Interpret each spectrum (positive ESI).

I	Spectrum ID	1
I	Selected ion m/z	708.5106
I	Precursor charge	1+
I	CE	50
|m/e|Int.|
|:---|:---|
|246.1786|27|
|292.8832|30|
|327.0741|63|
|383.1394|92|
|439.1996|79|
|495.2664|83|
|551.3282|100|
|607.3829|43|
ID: Unassigned. It comes off at 3.8 min.

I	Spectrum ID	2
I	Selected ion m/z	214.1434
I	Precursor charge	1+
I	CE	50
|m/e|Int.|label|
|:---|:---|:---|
|50.9688|25||
|61.8860|27||
|87.0447|24|C4H7O2+|
|98.0959|29|C6H12N+|
|214.1446|100|C11H20NO3+ precursor|
ID: The ion is C11H20NO3+. It comes off at 3.7 min.

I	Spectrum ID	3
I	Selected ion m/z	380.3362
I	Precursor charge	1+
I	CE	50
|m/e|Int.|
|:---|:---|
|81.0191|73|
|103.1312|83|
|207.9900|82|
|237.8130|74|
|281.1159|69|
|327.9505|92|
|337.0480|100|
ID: No annotation. It comes off at 3.8 min.

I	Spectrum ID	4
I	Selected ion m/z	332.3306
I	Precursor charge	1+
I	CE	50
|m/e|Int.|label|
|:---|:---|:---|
|58.0650|39|C3H8N+|
|91.0541|100|C7H7+|
|240.2684|25|C16H34N+ (C7H8 lost)|
|332.3308|76|C23H42N+ precursor|
ID: Benzyl-dimethyl-tetradecylammonium, CCCCCCCCCCCCCC[N+](C)(C)Cc1ccccc1 or a close isomer (C23H42N, [M]+). It comes off at 3.8 min.
Possible structures for C23H42N [M]+ (probability): Benzyl-dimethyl-tetradecylammonium, CCCCCCCCCCCCCC[N+](C)(C)Cc1ccccc1: 97%; none of these: 3%

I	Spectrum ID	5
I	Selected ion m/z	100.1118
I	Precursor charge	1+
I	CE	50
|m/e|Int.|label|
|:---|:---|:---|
|40.0133|20||
|55.0543|40|C4H7+ (C2H7N lost)|
|83.0854|38|C6H11+ (NH3 lost)|
|100.1119|100|C6H14N+ precursor|
ID: The ion is C6H14N+. It comes off at 3.8 min.

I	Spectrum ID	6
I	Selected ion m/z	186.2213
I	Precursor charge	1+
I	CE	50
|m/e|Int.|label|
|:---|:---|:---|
|57.0699|51|C4H9+|
|58.0651|100|C3H8N+|
|95.0857|63||
|100.9668|37||
ID: The ion is C12H28N+. It comes off at 3.8 min.

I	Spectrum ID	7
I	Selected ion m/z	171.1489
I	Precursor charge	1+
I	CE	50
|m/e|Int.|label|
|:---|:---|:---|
|46.0651|78|C2H8N+|
|55.0542|23|C4H7+|
|72.0441|100|C3H6NO+ (C6H13N lost)|
|89.0709|58|C3H9N2O+ (C6H10 lost)|
|118.1280|18||
|155.1453|18||
|171.1500|49|C9H19N2O+ precursor|
ID: Best structure, with high confidence: 3-Cyclohexyl-1,1-dimethylurea, CN(C)C(=O)NC1CCCCC1 (C9H18N2O, [M+H]+). Class: Organic carbonic acids and derivatives. It comes off at 3.8 min.
Possible structures for C9H18N2O [M+H]+ (probability): 3-Cyclohexyl-1,1-dimethylurea, CN(C)C(=O)NC1CCCCC1: 90%; none of these: 10%

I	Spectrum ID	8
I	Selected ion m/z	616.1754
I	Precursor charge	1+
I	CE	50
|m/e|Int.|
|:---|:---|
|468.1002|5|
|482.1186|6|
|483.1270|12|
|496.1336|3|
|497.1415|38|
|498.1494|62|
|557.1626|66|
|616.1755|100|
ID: No confident match or formula. It comes off at 3.8 min.

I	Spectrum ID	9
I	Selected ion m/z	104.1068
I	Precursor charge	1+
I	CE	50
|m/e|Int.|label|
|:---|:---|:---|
|42.0338|1|C2H4N+ (C3H10O lost)|
|45.0334|5|C2H5O+ (C3H9N lost)|
|58.0649|2|C3H8N+ dimethyliminium|
|60.0807|18|C3H10N+ protonated trimethylamine|
|104.1069|100|C5H14NO+ precursor|
ID: Best structure, with high confidence: Choline, C[N+](C)(C)CCO (C5H14NO, [M]+). It comes off at 3.8 min.
Possible structures for C5H14NO [M]+ (probability): Choline, C[N+](C)(C)CCO: 95%; none of these: 5%

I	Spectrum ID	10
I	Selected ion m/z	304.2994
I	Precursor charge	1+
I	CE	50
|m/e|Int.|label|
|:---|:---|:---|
|58.0650|38|C3H8N+|
|91.0541|100|C7H7+|
|212.2372|24|C14H30N+ (C7H8 lost)|
|304.2995|67|C21H38N+ precursor|
ID: Benzododecinium, CCCCCCCCCCCC[N+](C)(C)Cc1ccccc1 or a close isomer (C21H38N, [M]+). It comes off at 3.7 min.
Possible structures for C21H38N [M]+ (probability): Benzododecinium, CCCCCCCCCCCC[N+](C)(C)Cc1ccccc1: 97%; none of these: 3%

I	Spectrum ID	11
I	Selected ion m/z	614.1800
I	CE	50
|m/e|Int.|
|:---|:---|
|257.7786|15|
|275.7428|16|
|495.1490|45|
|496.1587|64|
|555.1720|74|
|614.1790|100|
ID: Unassigned. It comes off at 3.8 min.

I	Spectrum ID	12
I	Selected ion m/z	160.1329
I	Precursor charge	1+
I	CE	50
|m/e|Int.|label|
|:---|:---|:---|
|49.0735|7||
|55.0541|72|C4H7+|
|60.0807|73|C3H10N+|
|83.0494|17|C5H7O+ (C3H11NO lost)|
|101.0595|67|C5H9O2+ (C3H9N lost)|
|160.1331|100|C8H18NO2+ precursor|
ID: The ion is C8H18NO2+. It comes off at 3.8 min.

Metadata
Organism: Homo sapiens (uninfected)
Mass spectrometer: Thermo Orbitrap Exploris 240
Time: 8 h
Health: uninfected
Dose: 41 µM
Material: red blood cells
This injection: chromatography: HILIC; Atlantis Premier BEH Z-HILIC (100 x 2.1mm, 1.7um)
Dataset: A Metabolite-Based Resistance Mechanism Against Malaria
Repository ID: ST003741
